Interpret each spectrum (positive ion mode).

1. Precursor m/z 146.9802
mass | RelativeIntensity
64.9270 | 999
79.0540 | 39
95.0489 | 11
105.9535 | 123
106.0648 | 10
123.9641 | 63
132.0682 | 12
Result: Unknown. RT 1000 s.

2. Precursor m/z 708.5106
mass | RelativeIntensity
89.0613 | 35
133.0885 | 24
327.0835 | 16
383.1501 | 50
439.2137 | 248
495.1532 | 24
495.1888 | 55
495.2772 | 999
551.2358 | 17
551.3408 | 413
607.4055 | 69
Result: Unknown. RT 1001 s.

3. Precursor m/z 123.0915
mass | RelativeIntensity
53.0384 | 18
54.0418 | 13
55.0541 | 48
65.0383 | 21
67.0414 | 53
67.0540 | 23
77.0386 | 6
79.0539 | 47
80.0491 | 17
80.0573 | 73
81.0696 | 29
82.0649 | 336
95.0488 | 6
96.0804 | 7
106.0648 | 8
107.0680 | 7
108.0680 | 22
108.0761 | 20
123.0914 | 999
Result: Unknown. RT 1002 s.

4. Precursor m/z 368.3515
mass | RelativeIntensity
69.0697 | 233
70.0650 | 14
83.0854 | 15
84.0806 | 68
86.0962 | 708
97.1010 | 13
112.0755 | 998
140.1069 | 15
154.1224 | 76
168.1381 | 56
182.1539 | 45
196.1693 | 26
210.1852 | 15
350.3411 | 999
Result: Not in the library, but it fragments like 3-hydroxyoctadecanoyl amylamine (CCCCCCCCCCCCCCCC(O)CC(=O)NCCCCC) offset by -2.0157 = -H2. Likely C23H45NO2, observed as [M+H]+. Treat the relationship as a lead only. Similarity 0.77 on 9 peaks. RT 1004 s.
Annotated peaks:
- m/z 350.3411 C23H44NO+
- m/z 210.1852 C13H24NO+
- m/z 196.1693 C12H22NO+
- m/z 182.1539 C11H20NO+
- m/z 168.1381 C10H18NO+
- m/z 154.1224 C9H16NO+
- m/z 112.0755 C6H10NO+
- m/z 97.1010 C7H13+
- m/z 86.0962 C5H12N+
- m/z 83.0854 C6H11+
- m/z 69.0697 C5H9+

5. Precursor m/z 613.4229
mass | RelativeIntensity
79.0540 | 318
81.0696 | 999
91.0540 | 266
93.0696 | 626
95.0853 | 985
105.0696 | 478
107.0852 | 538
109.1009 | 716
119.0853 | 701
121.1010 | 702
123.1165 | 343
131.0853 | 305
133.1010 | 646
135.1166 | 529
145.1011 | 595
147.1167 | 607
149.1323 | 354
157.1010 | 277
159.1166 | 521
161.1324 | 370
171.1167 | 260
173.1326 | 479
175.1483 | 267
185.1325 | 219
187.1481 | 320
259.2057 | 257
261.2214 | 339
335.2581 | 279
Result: Best ion formula, uncertain: C41H57O4+. Estimated probability 0.72. RT 1005 s.
Annotated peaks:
- m/z 335.2581 C21H35O3+
- m/z 261.2214 C18H29O+
- m/z 259.2057 C18H27O+
- m/z 187.1481 C14H19+
- m/z 185.1325 C14H17+
- m/z 175.1483 C13H19+
- m/z 173.1326 C13H17+
- m/z 171.1167 C13H15+
- m/z 161.1324 C12H17+
- m/z 159.1166 C12H15+
- m/z 157.1010 C12H13+
- m/z 149.1323 C11H17+
- m/z 147.1167 C11H15+
- m/z 145.1011 C11H13+
- m/z 135.1166 C10H15+
- m/z 133.1010 C10H13+
- m/z 131.0853 C10H11+
- m/z 123.1165 C9H15+
- m/z 121.1010 C9H13+
- m/z 119.0853 C9H11+
- m/z 109.1009 C8H13+
- m/z 107.0852 C8H11+
- m/z 105.0696 C8H9+
- m/z 95.0853 C7H11+
- m/z 93.0696 C7H9+
- m/z 91.0540 C7H7+
- m/z 81.0696 C6H9+
- m/z 79.0540 C6H7+

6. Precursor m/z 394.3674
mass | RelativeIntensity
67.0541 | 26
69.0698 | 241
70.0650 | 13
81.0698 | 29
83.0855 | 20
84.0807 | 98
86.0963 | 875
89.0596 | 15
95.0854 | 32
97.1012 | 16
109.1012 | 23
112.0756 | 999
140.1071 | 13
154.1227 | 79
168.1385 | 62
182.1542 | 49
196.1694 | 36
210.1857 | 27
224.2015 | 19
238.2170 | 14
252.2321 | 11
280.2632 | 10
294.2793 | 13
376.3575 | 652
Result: Composition C25H48NO2+; not identified further. Estimated probability 0.99. RT 1006 s.
Annotated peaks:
- m/z 376.3575 C25H46NO+
- m/z 182.1542 C11H20NO+
- m/z 168.1385 C10H18NO+
- m/z 154.1227 C9H16NO+
- m/z 112.0756 C6H10NO+
- m/z 86.0963 C5H12N+
- m/z 84.0807 C5H10N+
- m/z 69.0698 C5H9+

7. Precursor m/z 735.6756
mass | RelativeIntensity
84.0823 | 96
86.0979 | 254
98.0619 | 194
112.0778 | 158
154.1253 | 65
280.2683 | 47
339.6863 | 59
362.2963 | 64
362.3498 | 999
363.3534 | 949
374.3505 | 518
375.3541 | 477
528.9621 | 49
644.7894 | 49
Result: Not annotated. RT 1009 s.

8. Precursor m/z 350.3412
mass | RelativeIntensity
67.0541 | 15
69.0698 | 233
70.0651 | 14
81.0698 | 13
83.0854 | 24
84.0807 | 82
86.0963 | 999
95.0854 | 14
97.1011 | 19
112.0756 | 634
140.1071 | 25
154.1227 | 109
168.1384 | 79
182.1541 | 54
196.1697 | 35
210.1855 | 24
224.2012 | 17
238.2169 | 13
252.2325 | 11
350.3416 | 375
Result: Composition C23H44NO+; not identified further. Likely class: Piperidines. Estimated probability 1.00. RT 1012 s.
Annotated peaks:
- m/z 350.3416 C23H44NO+ precursor
- m/z 182.1541 C11H20NO+
- m/z 168.1384 C10H18NO+
- m/z 154.1227 C9H16NO+
- m/z 112.0756 C6H10NO+
- m/z 86.0963 C5H12N+
- m/z 84.0807 C5H10N+
- m/z 69.0698 C5H9+

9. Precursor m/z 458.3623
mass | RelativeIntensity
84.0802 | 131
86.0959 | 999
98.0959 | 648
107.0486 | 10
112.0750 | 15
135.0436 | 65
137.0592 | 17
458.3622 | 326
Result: Composition C29H48NO3+; not identified further. Estimated probability 0.93. RT 1014 s.
Annotated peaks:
- m/z 458.3622 C29H48NO3+ precursor
- m/z 135.0436 C8H7O2+
- m/z 98.0959 C6H12N+
- m/z 86.0959 C5H12N+
- m/z 84.0802 C5H10N+
Possible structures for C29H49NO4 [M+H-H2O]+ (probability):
- CC(CCC(=O)N1CCCCC1)C1CCC2C3C(O)CC4CC(O)CCC4(C)C3CC(O)C12C, p=12%
- not listed, p=88%

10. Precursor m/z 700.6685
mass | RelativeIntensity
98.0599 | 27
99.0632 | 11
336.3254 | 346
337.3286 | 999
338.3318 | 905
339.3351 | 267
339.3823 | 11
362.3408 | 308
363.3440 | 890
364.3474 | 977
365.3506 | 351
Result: Unknown. RT 1016 s.

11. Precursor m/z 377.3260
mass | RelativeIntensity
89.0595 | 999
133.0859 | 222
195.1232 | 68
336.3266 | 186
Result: Composition C21H45O5+; not identified further. Estimated probability 0.98. RT 1018 s.
Annotated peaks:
- m/z 195.1232 C8H19O5+
Possible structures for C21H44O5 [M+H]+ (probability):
- 2-[2-[2-(2-tridecoxyethoxy)ethoxy]ethoxy]ethanol, CCCCCCCCCCCCCOCCOCCOCCOCCO, p=28%
- 2-[2-[2-[2-(11-methyldodecoxy)ethoxy]ethoxy]ethoxy]ethanol, CC(C)CCCCCCCCCCOCCOCCOCCOCCO, p=7%
- 1-[2-[2-[2-(2-hexoxyethoxy)ethoxy]ethoxy]ethoxy]heptane, CCCCCCCOCCOCCOCCOCCOCCCCCC, p=3%
- not listed, p=62%

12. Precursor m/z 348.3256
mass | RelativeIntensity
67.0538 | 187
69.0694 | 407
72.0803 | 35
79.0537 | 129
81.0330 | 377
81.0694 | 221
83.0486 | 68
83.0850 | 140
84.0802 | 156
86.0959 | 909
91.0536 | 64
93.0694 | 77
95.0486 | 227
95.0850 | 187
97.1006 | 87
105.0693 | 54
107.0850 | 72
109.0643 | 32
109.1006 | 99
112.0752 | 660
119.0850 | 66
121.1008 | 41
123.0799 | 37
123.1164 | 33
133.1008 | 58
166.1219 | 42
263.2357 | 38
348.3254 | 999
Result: Composition C23H42NO+; not identified further. Likely class: Piperidines. Estimated probability 1.00. RT 1021 s.
Annotated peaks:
- m/z 348.3254 C23H42NO+ precursor
- m/z 263.2357 C18H31O+
- m/z 166.1219 C10H16NO+
- m/z 133.1008 C10H13+
- m/z 123.0799 C8H11O+
- m/z 121.1008 C9H13+
- m/z 119.0850 C9H11+
- m/z 112.0752 C6H10NO+
- m/z 109.1006 C8H13+
- m/z 107.0850 C8H11+
- m/z 105.0693 C8H9+
- m/z 97.1006 C7H13+
- m/z 95.0850 C7H11+
- m/z 95.0486 C6H7O+
- m/z 93.0694 C7H9+
- m/z 91.0536 C7H7+
- m/z 86.0959 C5H12N+
- m/z 84.0802 C5H10N+
- m/z 83.0850 C6H11+
- m/z 83.0486 C5H7O+
- m/z 81.0694 C6H9+
- m/z 81.0330 C5H5O+
- m/z 79.0537 C6H7+
- m/z 69.0694 C5H9+
- m/z 67.0538 C5H7+

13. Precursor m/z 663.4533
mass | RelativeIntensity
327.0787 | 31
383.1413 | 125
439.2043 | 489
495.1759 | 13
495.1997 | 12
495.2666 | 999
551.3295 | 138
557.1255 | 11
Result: No confident match or formula. RT 1027 s.

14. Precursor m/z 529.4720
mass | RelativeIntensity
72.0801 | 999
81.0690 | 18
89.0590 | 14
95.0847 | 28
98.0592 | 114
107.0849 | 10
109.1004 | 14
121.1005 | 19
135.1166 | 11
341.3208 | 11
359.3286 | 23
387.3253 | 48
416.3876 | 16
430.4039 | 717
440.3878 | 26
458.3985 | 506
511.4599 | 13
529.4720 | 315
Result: Best ion formula, uncertain: C34H61N2O2+. Estimated probability 0.81. RT 1030 s.
Annotated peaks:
- m/z 529.4720 C34H61N2O2+ precursor
- m/z 458.3985 C30H52NO2+
- m/z 430.4039 C29H52NO+
- m/z 387.3253 C26H43O2+
- m/z 98.0592 C5H8NO+
- m/z 72.0801 C4H10N+
Possible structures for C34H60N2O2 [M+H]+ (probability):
- O=C(C=CCCCCCCCCCCCCCCCCCCCCC=CC(=O)N1CCCC1)N1CCCC1 (in silico), p=10%
- not listed, p=90%

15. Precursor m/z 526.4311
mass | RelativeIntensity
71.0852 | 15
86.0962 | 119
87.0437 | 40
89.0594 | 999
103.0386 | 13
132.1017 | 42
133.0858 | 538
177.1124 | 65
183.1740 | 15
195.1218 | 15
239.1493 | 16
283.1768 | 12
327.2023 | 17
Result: C27H60NO8+; most likely C27H56O8 as [M+NH4]+. No structure assigned. Estimated probability 0.96. RT 1033 s.
Possible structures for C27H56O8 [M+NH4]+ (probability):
- CCCCCCCCCCCCCOCCOCCOCCOCCOCCOCCOCCO, p=19%
- CCCCCCCCCCCC(C)OCCOCCOCCOCCOCCOCCOCCO (in silico), p=10%
- not listed, p=71%

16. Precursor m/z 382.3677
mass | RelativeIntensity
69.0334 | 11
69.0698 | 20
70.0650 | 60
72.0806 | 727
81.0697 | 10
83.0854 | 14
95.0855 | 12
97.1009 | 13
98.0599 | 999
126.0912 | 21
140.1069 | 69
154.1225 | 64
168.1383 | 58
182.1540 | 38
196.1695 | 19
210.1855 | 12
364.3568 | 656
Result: C24H48NO2+; most likely C24H47NO2 as [M+H]+. No structure assigned. Estimated probability 0.99. RT 1035 s.
Annotated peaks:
- m/z 364.3568 C24H46NO+
- m/z 168.1383 C10H18NO+
- m/z 154.1225 C9H16NO+
- m/z 140.1069 C8H14NO+
- m/z 98.0599 C5H8NO+
- m/z 72.0806 C4H10N+
- m/z 70.0650 C4H8N+

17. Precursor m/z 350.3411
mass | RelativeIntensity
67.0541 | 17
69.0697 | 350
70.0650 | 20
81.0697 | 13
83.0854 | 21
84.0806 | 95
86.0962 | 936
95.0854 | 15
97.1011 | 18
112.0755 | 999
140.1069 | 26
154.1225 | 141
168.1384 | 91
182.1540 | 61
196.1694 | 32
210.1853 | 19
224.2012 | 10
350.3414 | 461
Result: Composition C23H44NO+; not identified further. Estimated probability 1.00. RT 1041 s.
Annotated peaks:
- m/z 350.3414 C23H44NO+ precursor
- m/z 182.1540 C11H20NO+
- m/z 168.1384 C10H18NO+
- m/z 154.1225 C9H16NO+
- m/z 112.0755 C6H10NO+
- m/z 86.0962 C5H12N+
- m/z 84.0806 C5H10N+
- m/z 69.0697 C5H9+

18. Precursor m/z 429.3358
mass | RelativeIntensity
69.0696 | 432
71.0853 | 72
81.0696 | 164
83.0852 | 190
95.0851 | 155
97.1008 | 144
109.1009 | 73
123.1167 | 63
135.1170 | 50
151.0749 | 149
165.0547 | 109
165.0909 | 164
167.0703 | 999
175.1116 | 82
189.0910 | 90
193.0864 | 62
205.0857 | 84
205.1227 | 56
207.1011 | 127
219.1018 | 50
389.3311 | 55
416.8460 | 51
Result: Composition C28H45O3+; not identified further. Estimated probability 0.99. RT 1046 s.
Annotated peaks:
- m/z 219.1018 C13H15O3+
- m/z 207.1011 C12H15O3+
- m/z 205.1227 C13H17O2+
- m/z 205.0857 C12H13O3+
- m/z 193.0864 C11H13O3+
- m/z 189.0910 C12H13O2+
- m/z 175.1116 C12H15O+
- m/z 167.0703 C9H11O3+
- m/z 165.0909 C10H13O2+
- m/z 165.0547 C9H9O3+
- m/z 151.0749 C9H11O2+
- m/z 135.1170 C10H15+
- m/z 123.1167 C9H15+
- m/z 109.1009 C8H13+
- m/z 97.1008 C7H13+
- m/z 95.0851 C7H11+
- m/z 83.0852 C6H11+
- m/z 81.0696 C6H9+
- m/z 71.0853 C5H11+
- m/z 69.0696 C5H9+

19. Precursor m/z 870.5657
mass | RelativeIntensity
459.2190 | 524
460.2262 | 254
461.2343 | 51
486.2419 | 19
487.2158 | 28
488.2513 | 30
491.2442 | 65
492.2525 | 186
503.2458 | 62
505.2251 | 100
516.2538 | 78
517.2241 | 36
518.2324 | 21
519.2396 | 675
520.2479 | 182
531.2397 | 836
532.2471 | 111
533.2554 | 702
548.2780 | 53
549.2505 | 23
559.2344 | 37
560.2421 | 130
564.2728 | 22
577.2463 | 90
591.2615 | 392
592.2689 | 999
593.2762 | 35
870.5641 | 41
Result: Unassigned. RT 1050 s.

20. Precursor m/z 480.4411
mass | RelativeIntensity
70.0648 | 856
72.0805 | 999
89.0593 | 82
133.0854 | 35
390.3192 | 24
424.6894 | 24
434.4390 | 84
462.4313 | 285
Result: Composition C30H58NO3+; not identified further. Estimated probability 0.95. RT 1059 s.
Annotated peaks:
- m/z 462.4313 C30H56NO2+
- m/z 72.0805 C4H10N+
- m/z 70.0648 C4H8N+

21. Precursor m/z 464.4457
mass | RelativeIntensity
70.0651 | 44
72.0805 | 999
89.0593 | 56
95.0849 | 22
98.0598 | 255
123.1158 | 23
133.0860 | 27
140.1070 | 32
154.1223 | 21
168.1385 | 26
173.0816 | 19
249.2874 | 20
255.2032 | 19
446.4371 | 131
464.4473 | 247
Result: Best ion formula, uncertain: C30H58NO2+. Estimated probability 0.70. RT 1060 s.
Annotated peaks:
- m/z 464.4473 C30H58NO2+ precursor
- m/z 98.0598 C5H8NO+
- m/z 72.0805 C4H10N+
- m/z 70.0651 C4H8N+

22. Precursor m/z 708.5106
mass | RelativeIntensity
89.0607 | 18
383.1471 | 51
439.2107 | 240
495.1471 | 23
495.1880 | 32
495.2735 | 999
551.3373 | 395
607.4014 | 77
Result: Unassigned. RT 1061 s.

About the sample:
Species: Piper
Acquired on: Orbitrap ID-X
Preparation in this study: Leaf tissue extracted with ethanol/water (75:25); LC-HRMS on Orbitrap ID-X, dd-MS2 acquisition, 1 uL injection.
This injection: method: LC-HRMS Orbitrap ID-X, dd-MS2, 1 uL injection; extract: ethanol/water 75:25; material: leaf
Study: Piper Plants LC-HRMS Screening
